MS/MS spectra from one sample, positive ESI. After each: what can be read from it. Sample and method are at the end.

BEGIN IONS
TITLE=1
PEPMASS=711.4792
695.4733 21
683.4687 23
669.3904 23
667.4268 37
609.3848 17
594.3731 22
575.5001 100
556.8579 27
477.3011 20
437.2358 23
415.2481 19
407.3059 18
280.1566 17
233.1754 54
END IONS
Unassigned. tR 9.4 min.

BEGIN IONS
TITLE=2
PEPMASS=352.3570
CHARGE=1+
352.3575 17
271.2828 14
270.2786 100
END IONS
Ion C23H46NO+, likely [M+H]+ of C23H45NO; structure open. tR 9.3 min.
Possible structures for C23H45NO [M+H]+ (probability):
0.25 N-cyclohexylheptadecanamide, CCCCCCCCCCCCCCCCC(=O)NC1CCCCC1
0.04 CCCCCCCCCCCCCCCC(=O)N(C)C1CCCCC1 (in silico)
0.71 other
Fragment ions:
270.2786: C17H36NO+ loss of C6H10
352.3575: C23H46NO+ (precursor)

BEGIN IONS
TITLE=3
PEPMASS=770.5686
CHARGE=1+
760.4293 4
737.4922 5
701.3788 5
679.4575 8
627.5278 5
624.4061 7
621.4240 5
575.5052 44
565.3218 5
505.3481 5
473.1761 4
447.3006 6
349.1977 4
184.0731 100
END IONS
The ion is C43H81NO8P+. Class: Glycerophospholipids. tR 9.4 min.
Fragment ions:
184.0731: C5H15NO4P+

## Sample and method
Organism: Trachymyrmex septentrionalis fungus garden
MS platform: maXis
This injection: material: fungus garden; extract: dichloromethane/methanol; method: C18 reversed phase, ESI, maXis Q-TOF
Study: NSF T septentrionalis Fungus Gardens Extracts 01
